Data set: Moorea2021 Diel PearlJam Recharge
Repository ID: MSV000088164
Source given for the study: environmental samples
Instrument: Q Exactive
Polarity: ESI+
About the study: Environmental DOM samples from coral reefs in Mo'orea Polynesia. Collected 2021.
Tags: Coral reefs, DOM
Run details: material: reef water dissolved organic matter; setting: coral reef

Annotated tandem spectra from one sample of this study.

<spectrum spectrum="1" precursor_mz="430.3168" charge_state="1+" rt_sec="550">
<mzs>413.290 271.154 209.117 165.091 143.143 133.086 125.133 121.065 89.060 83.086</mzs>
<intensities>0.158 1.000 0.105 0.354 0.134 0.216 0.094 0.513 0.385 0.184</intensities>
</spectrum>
Ion formula C23H44NO6+; adduct and structure open.
Fragment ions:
- m/z 413.290 C23H41O6+
- m/z 271.154 C14H23O5+
- m/z 209.117 C12H17O3+
- m/z 165.091 C10H13O2+
- m/z 143.143 C9H19O+
- m/z 125.133 C9H17+
- m/z 121.065 C8H9O+
- m/z 83.086 C6H11+

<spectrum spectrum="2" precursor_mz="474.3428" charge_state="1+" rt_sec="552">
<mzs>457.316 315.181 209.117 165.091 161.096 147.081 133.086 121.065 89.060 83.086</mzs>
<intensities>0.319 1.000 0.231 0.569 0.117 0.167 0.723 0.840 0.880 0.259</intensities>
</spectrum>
Likely formula C25H44O7 ([M+NH4]+, ion C25H48NO7+). Likely class: Benzene and substituted derivatives.
Fragment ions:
- m/z 457.316 C25H45O7+
- m/z 315.181 C16H27O6+
- m/z 209.117 C12H17O3+
- m/z 165.091 C10H13O2+
- m/z 161.096 C11H13O+
- m/z 147.081 C10H11O+
- m/z 121.065 C8H9O+
- m/z 83.086 C6H11+

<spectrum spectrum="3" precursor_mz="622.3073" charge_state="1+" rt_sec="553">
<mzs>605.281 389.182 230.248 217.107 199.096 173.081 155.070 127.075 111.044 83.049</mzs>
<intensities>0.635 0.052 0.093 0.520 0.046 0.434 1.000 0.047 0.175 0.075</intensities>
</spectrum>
Likely formula C28H44O14 ([M+NH4]+, ion C28H48NO14+). Likely class: Carboxylic acids and derivatives.
Fragment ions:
- m/z 605.281 C28H45O14+
- m/z 389.182 C18H29O9+
- m/z 230.248 C14H32NO+
- m/z 217.107 C10H17O5+
- m/z 199.096 C10H15O4+
- m/z 173.081 C8H13O4+
- m/z 155.070 C8H11O3+
- m/z 127.075 C7H11O2+
- m/z 111.044 C6H7O2+
- m/z 83.049 C5H7O+

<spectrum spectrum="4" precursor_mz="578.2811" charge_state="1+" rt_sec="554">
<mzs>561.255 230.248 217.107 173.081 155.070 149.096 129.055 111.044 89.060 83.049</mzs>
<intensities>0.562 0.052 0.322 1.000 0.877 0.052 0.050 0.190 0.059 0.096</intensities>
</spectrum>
Likely formula C26H40O13 ([M+NH4]+, ion C26H44NO13+).
Fragment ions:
- m/z 561.255 C26H41O13+
- m/z 230.248 C14H32NO+
- m/z 217.107 C10H17O5+
- m/z 173.081 C8H13O4+
- m/z 155.070 C8H11O3+
- m/z 149.096 C10H13O+
- m/z 129.055 C6H9O3+
- m/z 111.044 C6H7O2+
- m/z 89.060 C4H9O2+
- m/z 83.049 C5H7O+

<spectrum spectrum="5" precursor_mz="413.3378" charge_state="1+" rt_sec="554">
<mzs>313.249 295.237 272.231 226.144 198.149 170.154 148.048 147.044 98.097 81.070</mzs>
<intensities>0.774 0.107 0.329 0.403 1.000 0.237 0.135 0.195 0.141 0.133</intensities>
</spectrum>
Ion formula C23H45N2O4+; adduct and structure open.
Fragment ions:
- m/z 313.249 C17H33N2O3+
- m/z 295.237 C17H31N2O2+
- m/z 226.144 C12H20NO3+
- m/z 198.149 C11H20NO2+
- m/z 170.154 C10H20NO+
- m/z 147.044 C9H7O2+
- m/z 98.097 C6H12N+
- m/z 81.070 C6H9+

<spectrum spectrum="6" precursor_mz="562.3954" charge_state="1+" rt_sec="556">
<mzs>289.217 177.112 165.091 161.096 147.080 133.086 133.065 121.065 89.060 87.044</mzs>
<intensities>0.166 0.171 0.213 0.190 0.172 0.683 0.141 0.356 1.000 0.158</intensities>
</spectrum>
Likely formula C29H52O9 ([M+NH4]+, ion C29H56NO9+).
Fragment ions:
- m/z 289.217 C19H29O2+
- m/z 177.112 C8H17O4+
- m/z 165.091 C10H13O2+
- m/z 161.096 C11H13O+
- m/z 147.080 C10H11O+
- m/z 133.086 C6H13O3+
- m/z 133.065 C9H9O+
- m/z 121.065 C8H9O+
- m/z 89.060 C4H9O2+
- m/z 87.044 C4H7O2+

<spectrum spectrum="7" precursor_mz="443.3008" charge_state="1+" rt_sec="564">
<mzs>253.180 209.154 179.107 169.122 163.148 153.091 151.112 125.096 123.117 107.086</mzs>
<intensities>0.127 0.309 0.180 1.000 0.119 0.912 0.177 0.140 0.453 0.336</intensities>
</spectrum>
Likely formula C24H42O7 ([M+H]+, ion C24H43O7+).
Fragment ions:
- m/z 253.180 C15H25O3+
- m/z 209.154 C13H21O2+
- m/z 179.107 C11H15O2+
- m/z 169.122 C10H17O2+
- m/z 163.148 C12H19+
- m/z 153.091 C9H13O2+
- m/z 151.112 C10H15O+
- m/z 125.096 C8H13O+
- m/z 123.117 C9H15+
- m/z 107.086 C8H11+

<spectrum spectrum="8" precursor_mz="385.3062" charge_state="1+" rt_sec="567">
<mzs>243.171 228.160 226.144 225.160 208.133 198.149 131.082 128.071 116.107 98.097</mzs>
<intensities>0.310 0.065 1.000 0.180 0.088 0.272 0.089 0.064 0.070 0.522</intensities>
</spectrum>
Ion formula probably C21H41N2O4+.
Fragment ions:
- m/z 243.171 C12H23N2O3+
- m/z 228.160 C12H22NO3+
- m/z 226.144 C12H20NO3+
- m/z 225.160 C12H21N2O2+
- m/z 208.133 C12H18NO2+
- m/z 198.149 C11H20NO2+
- m/z 131.082 C5H11N2O2+
- m/z 128.071 C6H10NO2+
- m/z 116.107 C6H14NO+
- m/z 98.097 C6H12N+

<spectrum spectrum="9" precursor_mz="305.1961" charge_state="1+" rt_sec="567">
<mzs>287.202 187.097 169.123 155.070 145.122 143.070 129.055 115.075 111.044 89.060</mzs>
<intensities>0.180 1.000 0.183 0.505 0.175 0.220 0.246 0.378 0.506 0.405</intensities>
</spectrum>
Likely formula C15H28O6 ([M+H]+, ion C15H29O6+). Likely class: Fatty Acyls.
Fragment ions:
- m/z 187.097 C9H15O4+
- m/z 169.123 C10H17O2+
- m/z 155.070 C8H11O3+
- m/z 145.122 C8H17O2+
- m/z 143.070 C7H11O3+
- m/z 129.055 C6H9O3+
- m/z 115.075 C6H11O2+
- m/z 111.044 C6H7O2+
- m/z 89.060 C4H9O2+

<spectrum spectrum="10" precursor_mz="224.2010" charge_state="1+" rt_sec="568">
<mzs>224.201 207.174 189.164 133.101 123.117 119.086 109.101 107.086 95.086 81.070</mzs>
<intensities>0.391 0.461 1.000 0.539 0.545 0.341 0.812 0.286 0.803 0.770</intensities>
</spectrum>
Ion formula C14H26NO+; adduct and structure open.
Fragment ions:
- m/z 224.201 precursor
- m/z 207.174 C14H23O+
- m/z 189.164 C14H21+
- m/z 123.117 C9H15+
- m/z 119.086 C9H11+
- m/z 109.101 C8H13+
- m/z 107.086 C8H11+
- m/z 95.086 C7H11+
- m/z 81.070 C6H9+

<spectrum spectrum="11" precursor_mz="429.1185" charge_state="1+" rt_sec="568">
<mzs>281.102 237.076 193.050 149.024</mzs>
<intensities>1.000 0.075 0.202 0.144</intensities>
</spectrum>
Ion formula probably C22H21O9+.
Fragment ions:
- m/z 281.102 C14H17O6+
- m/z 237.076 C12H13O5+
- m/z 193.050 C10H9O4+
- m/z 149.024 C8H5O3+

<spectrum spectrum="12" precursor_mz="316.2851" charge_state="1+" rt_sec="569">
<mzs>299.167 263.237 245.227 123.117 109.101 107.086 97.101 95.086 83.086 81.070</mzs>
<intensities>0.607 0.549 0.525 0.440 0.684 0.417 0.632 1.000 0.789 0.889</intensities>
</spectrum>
Ion formula C18H38NO3+; adduct and structure open.
Fragment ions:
- m/z 263.237 C18H31O+
- m/z 245.227 C18H29+
- m/z 123.117 C9H15+
- m/z 109.101 C8H13+
- m/z 107.086 C8H11+
- m/z 97.101 C7H13+
- m/z 95.086 C7H11+
- m/z 83.086 C6H11+
- m/z 81.070 C6H9+

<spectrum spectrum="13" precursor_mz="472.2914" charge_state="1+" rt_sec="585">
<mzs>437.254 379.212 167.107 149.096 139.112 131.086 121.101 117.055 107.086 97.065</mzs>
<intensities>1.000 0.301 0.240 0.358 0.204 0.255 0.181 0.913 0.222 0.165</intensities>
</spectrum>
Likely formula C24H38O8 ([M+NH4]+, ion C24H42NO8+).
Fragment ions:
- m/z 437.254 C24H37O7+
- m/z 379.212 C21H31O6+
- m/z 167.107 C10H15O2+
- m/z 149.096 C10H13O+
- m/z 139.112 C9H15O+
- m/z 131.086 C10H11+
- m/z 121.101 C9H13+
- m/z 117.055 C5H9O3+
- m/z 107.086 C8H11+
- m/z 97.065 C6H9O+

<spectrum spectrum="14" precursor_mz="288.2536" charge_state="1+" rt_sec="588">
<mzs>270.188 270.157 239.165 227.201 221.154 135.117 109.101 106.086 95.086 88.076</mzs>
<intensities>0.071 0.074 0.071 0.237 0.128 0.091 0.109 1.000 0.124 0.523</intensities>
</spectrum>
Likely formula C16H33NO3 ([M+H]+, ion C16H34NO3+).
Candidates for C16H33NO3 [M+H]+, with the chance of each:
- Lauryl diethanolamide, CCCCCCCCCCCC(=O)N(CCO)CCO 48%
- not listed 52%
Fragment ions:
- m/z 227.201 C14H27O2+
- m/z 135.117 C10H15+
- m/z 109.101 C8H13+
- m/z 106.086 C4H12NO2+
- m/z 95.086 C7H11+
- m/z 88.076 C4H10NO+

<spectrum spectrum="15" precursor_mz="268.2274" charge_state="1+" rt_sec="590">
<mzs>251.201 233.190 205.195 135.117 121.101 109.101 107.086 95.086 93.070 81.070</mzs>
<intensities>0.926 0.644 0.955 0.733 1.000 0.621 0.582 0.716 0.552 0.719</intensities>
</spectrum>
Ion formula C16H30NO2+; adduct and structure open.
Fragment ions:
- m/z 251.201 C16H27O2+
- m/z 233.190 C16H25O+
- m/z 205.195 C15H25+
- m/z 135.117 C10H15+
- m/z 121.101 C9H13+
- m/z 109.101 C8H13+
- m/z 107.086 C8H11+
- m/z 95.086 C7H11+
- m/z 93.070 C7H9+
- m/z 81.070 C6H9+

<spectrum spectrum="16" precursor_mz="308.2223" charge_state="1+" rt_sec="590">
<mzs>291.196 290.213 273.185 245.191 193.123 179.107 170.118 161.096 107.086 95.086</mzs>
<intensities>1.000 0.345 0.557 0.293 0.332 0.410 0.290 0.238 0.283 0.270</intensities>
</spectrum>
Ion formula C18H30NO3+; adduct and structure open.
Fragment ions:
- m/z 291.196 C18H27O3+
- m/z 273.185 C18H25O2+
- m/z 245.191 C17H25O+
- m/z 193.123 C12H17O2+
- m/z 179.107 C11H15O2+
- m/z 170.118 C9H16NO2+
- m/z 161.096 C11H13O+
- m/z 107.086 C8H11+
- m/z 95.086 C7H11+

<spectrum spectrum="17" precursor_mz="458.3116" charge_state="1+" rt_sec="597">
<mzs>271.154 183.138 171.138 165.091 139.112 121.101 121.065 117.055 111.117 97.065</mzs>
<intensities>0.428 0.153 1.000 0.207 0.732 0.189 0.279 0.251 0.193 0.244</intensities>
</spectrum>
Likely formula C24H40O7 ([M+NH4]+, ion C24H44NO7+).
Fragment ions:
- m/z 271.154 C14H23O5+
- m/z 183.138 C11H19O2+
- m/z 171.138 C10H19O2+
- m/z 165.091 C10H13O2+
- m/z 139.112 C9H15O+
- m/z 121.101 C9H13+
- m/z 121.065 C8H9O+
- m/z 117.055 C5H9O3+
- m/z 111.117 C8H15+
- m/z 97.065 C6H9O+

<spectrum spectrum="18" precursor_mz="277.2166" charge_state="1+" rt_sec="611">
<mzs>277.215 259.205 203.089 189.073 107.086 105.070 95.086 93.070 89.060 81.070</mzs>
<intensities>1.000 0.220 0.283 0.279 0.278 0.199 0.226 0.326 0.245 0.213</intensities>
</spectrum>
Ion formula C18H29O2+; adduct and structure open.
Fragment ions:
- m/z 277.215 precursor
- m/z 259.205 C18H27O+
- m/z 107.086 C8H11+
- m/z 105.070 C8H9+
- m/z 95.086 C7H11+
- m/z 93.070 C7H9+
- m/z 81.070 C6H9+

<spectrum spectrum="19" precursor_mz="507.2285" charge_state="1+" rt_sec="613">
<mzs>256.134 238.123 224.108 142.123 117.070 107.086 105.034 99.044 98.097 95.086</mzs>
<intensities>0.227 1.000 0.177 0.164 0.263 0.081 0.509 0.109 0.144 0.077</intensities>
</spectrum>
Ion formula C32H31N2O4+; adduct and structure open. Likely class: Carboxylic acids and derivatives.
Fragment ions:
- m/z 256.134 C16H18NO2+
- m/z 238.123 C16H16NO+
- m/z 224.108 C15H14NO+
- m/z 142.123 C8H16NO+
- m/z 117.070 C9H9+
- m/z 107.086 C8H11+
- m/z 105.034 C7H5O+
- m/z 99.044 C5H7O2+
- m/z 98.097 C6H12N+
- m/z 95.086 C7H11+

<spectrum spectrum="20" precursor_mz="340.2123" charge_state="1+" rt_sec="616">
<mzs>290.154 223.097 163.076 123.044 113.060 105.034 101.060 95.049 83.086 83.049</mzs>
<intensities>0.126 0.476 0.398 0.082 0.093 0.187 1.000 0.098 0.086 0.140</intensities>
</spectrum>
Likely formula C18H26O5 ([M+NH4]+, ion C18H30NO5+).
Fragment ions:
- m/z 223.097 C12H15O4+
- m/z 163.076 C10H11O2+
- m/z 123.044 C7H7O2+
- m/z 113.060 C6H9O2+
- m/z 105.034 C7H5O+
- m/z 101.060 C5H9O2+
- m/z 95.049 C6H7O+
- m/z 83.086 C6H11+
- m/z 83.049 C5H7O+

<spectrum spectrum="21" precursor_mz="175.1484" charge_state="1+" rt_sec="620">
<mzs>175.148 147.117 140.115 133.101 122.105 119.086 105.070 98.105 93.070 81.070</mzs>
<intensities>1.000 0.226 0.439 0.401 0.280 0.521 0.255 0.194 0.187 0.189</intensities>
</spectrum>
Ion formula C13H19+; adduct and structure open. Possibly formed in the source.
Fragment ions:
- m/z 175.148 precursor
- m/z 147.117 C11H15+
- m/z 133.101 C10H13+
- m/z 119.086 C9H11+
- m/z 105.070 C8H9+
- m/z 93.070 C7H9+
- m/z 81.070 C6H9+

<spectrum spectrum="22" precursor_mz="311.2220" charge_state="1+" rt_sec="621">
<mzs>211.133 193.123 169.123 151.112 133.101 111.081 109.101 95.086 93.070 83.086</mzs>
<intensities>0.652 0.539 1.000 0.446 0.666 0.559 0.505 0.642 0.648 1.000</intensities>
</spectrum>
Ion formula C18H31O4+; adduct and structure open.
Fragment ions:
- m/z 211.133 C12H19O3+
- m/z 193.123 C12H17O2+
- m/z 169.123 C10H17O2+
- m/z 151.112 C10H15O+
- m/z 133.101 C10H13+
- m/z 111.081 C7H11O+
- m/z 109.101 C8H13+
- m/z 95.086 C7H11+
- m/z 93.070 C7H9+
- m/z 83.086 C6H11+

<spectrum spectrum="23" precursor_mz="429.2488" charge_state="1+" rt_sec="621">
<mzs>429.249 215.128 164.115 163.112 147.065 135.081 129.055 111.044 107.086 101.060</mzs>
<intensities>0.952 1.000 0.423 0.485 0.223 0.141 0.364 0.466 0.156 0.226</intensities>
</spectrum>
Ion formula C22H37O8+; adduct and structure open.
Fragment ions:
- m/z 429.249 precursor
- m/z 215.128 C11H19O4+
- m/z 163.112 C11H15O+
- m/z 147.065 C6H11O4+
- m/z 135.081 C9H11O+
- m/z 129.055 C6H9O3+
- m/z 111.044 C6H7O2+
- m/z 107.086 C8H11+
- m/z 101.060 C5H9O2+

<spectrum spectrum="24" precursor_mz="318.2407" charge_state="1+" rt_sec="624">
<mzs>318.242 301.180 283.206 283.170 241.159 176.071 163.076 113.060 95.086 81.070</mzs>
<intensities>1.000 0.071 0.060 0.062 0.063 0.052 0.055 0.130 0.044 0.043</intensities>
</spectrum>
Ion formula C18H33NNaO2+; adduct and structure open. Another ion of the same compound would help confirm this.
Fragment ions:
- m/z 318.242 precursor
- m/z 113.060 C6H9O2+
- m/z 95.086 C7H11+
- m/z 81.070 C6H9+

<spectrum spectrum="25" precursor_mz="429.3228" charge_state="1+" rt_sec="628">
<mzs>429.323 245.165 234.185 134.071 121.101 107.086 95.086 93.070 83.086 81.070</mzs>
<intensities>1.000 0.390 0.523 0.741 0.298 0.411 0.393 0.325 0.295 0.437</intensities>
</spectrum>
Ion formula probably C25H41N4O2+.
Fragment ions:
- m/z 429.323 precursor
- m/z 245.165 C15H21N2O+
- m/z 234.185 C15H24NO+
- m/z 134.071 C7H8N3+
- m/z 121.101 C9H13+
- m/z 107.086 C8H11+
- m/z 95.086 C7H11+
- m/z 93.070 C7H9+
- m/z 83.086 C6H11+
- m/z 81.070 C6H9+

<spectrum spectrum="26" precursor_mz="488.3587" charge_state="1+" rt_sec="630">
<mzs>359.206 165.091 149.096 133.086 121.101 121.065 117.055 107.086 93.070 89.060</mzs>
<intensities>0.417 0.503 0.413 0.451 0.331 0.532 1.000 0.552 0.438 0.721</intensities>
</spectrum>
Ion formula probably C26H50NO7+.
Fragment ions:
- m/z 359.206 C18H31O7+
- m/z 165.091 C10H13O2+
- m/z 149.096 C10H13O+
- m/z 121.101 C9H13+
- m/z 121.065 C8H9O+
- m/z 117.055 C5H9O3+
- m/z 107.086 C8H11+
- m/z 93.070 C7H9+

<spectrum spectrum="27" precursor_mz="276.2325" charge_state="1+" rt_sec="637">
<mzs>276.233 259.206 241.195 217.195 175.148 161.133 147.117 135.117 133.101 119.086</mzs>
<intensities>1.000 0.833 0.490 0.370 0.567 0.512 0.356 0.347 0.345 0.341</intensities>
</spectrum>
Ion formula C18H30NO+; adduct and structure open.
Fragment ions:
- m/z 276.233 precursor
- m/z 259.206 C18H27O+
- m/z 241.195 C18H25+
- m/z 217.195 C16H25+
- m/z 175.148 C13H19+
- m/z 161.133 C12H17+
- m/z 147.117 C11H15+
- m/z 135.117 C10H15+
- m/z 133.101 C10H13+
- m/z 119.086 C9H11+

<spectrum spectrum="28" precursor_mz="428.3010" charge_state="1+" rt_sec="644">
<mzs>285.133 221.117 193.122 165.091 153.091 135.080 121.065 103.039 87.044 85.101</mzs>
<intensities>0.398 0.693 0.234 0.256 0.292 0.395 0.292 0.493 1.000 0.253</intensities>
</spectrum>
Ion formula C23H42NO6+; adduct and structure open.
Fragment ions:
- m/z 285.133 C14H21O6+
- m/z 221.117 C13H17O3+
- m/z 193.122 C12H17O2+
- m/z 165.091 C10H13O2+
- m/z 153.091 C9H13O2+
- m/z 135.080 C9H11O+
- m/z 121.065 C8H9O+
- m/z 103.039 C4H7O3+
- m/z 87.044 C4H7O2+
- m/z 85.101 C6H13+

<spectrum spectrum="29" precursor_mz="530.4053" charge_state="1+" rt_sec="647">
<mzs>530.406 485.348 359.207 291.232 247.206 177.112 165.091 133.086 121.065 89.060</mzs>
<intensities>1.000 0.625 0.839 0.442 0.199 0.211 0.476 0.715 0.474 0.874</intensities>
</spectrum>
Likely formula C29H52O7 ([M+NH4]+, ion C29H56NO7+).
Fragment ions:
- m/z 530.406 precursor
- m/z 485.348 C27H49O7+
- m/z 359.207 C18H31O7+
- m/z 291.232 C19H31O2+
- m/z 247.206 C17H27O+
- m/z 165.091 C10H13O2+
- m/z 121.065 C8H9O+

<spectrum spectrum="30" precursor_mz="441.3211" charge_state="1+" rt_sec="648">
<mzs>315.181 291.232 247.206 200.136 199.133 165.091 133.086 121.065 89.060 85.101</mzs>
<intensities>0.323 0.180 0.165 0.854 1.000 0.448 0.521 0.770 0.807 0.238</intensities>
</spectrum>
Likely formula C25H44O6 ([M+H]+, ion C25H45O6+).
Candidates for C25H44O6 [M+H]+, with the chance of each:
- CCCCCCC(C)(C)c1ccc(OCCOCCOCCOCCOCCO)cc1 23%
- CCCCCCCCCc1ccc(OCCOCCOCCOCCOCCO)cc1 22%
- not listed 55%
Fragment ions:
- m/z 315.181 C16H27O6+
- m/z 291.232 C19H31O2+
- m/z 247.206 C17H27O+
- m/z 199.133 C11H19O3+
- m/z 165.091 C10H13O2+
- m/z 121.065 C8H9O+
- m/z 85.101 C6H13+

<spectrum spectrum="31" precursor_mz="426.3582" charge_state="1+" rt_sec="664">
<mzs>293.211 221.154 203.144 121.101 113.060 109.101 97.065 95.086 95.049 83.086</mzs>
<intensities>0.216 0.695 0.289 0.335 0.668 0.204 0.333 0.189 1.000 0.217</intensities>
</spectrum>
Ion formula C25H48NO4+; adduct and structure open.
Fragment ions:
- m/z 221.154 C14H21O2+
- m/z 203.144 C14H19O+
- m/z 121.101 C9H13+
- m/z 113.060 C6H9O2+
- m/z 109.101 C8H13+
- m/z 97.065 C6H9O+
- m/z 95.086 C7H11+
- m/z 95.049 C6H7O+
- m/z 83.086 C6H11+

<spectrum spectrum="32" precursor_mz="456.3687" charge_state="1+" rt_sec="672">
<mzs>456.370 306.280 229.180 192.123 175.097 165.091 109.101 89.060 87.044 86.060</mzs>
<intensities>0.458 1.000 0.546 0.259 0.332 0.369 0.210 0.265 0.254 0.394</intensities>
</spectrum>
Ion formula C26H50NO5+; adduct and structure open.
Fragment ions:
- m/z 456.370 precursor
- m/z 306.280 C20H36NO+
- m/z 229.180 C13H25O3+
- m/z 192.123 C8H18NO4+
- m/z 175.097 C8H15O4+
- m/z 165.091 C10H13O2+
- m/z 109.101 C8H13+
- m/z 87.044 C4H7O2+
- m/z 86.060 C4H8NO+

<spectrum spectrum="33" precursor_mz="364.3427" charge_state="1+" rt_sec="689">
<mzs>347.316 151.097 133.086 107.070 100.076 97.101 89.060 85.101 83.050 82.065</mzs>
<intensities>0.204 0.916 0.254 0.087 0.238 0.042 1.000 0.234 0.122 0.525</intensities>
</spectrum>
Ion formula C20H46NO4+; adduct and structure open. Likely class: Organooxygen compounds.
Fragment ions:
- m/z 347.316 C20H43O4+
- m/z 151.097 C6H15O4+
- m/z 107.070 C4H11O3+
- m/z 97.101 C7H13+
- m/z 85.101 C6H13+
- m/z 83.050 C5H7O+

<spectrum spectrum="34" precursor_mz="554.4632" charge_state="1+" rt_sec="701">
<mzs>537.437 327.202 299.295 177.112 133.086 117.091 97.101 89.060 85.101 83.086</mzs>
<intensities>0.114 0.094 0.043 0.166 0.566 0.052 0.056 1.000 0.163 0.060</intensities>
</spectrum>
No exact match. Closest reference: Polidocanol, CCCCCCCCCCCCOCCOCCOCCOCCOCCOCCOCCOCCOCCO ([M+NH4]+ 600.4681), shifted by -46.0055 (-CH2O2). Likely C29H60O8, observed as [M+NH4]+. The scaffold is a hypothesis.
Fragment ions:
- m/z 537.437 C29H61O8+
- m/z 327.202 C14H31O8+
- m/z 117.091 C6H13O2+
- m/z 97.101 C7H13+
- m/z 85.101 C6H13+
- m/z 83.086 C6H11+

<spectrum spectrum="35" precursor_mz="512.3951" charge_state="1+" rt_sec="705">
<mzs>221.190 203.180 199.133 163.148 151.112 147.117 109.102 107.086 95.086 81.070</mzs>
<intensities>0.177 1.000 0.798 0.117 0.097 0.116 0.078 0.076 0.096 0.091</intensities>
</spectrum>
Ion formula C29H54NO6+; adduct and structure open.
Fragment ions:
- m/z 221.190 C15H25O+
- m/z 203.180 C15H23+
- m/z 199.133 C11H19O3+
- m/z 163.148 C12H19+
- m/z 151.112 C10H15O+
- m/z 147.117 C11H15+
- m/z 109.102 C8H13+
- m/z 107.086 C8H11+
- m/z 95.086 C7H11+
- m/z 81.070 C6H9+

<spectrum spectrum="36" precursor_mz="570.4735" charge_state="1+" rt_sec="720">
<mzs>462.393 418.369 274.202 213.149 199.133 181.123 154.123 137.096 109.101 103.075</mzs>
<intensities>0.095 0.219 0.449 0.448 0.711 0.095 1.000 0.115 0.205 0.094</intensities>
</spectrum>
Ion formula probably C33H64NO6+.
Fragment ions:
- m/z 274.202 C14H28NO4+
- m/z 213.149 C12H21O3+
- m/z 199.133 C11H19O3+
- m/z 181.123 C11H17O2+
- m/z 154.123 C9H16NO+
- m/z 137.096 C9H13O+
- m/z 109.101 C8H13+
- m/z 103.075 C5H11O2+

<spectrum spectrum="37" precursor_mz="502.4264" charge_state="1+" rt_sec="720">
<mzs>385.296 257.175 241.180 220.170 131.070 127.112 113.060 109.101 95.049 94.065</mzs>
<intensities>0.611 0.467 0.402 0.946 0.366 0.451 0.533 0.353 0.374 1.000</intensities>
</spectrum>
Ion formula C32H56NO3+; adduct and structure open.
Fragment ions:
- m/z 241.180 C14H25O3+
- m/z 220.170 C14H22NO+
- m/z 131.070 C6H11O3+
- m/z 127.112 C8H15O+
- m/z 113.060 C6H9O2+
- m/z 109.101 C8H13+
- m/z 95.049 C6H7O+
- m/z 94.065 C6H8N+

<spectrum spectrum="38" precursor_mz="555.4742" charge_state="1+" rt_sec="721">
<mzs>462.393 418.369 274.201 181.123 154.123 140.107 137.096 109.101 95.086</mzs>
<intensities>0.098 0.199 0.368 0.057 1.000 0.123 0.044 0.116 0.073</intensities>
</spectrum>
Likely formula C32H59NO5 ([M+NH4]+, ion C32H63N2O5+).
Candidates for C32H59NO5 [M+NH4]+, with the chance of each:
- CCCCCCCCC=CCCCCCCCC(=O)NCC1(CC(=O)OCCOCCOC)CCCCC1 (in silico) 18%
- not listed 82%
Fragment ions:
- m/z 462.393 C29H52NO3+
- m/z 274.201 C14H28NO4+
- m/z 181.123 C11H17O2+
- m/z 154.123 C9H16NO+
- m/z 140.107 C8H14NO+
- m/z 137.096 C9H13O+
- m/z 109.101 C8H13+
- m/z 95.086 C7H11+
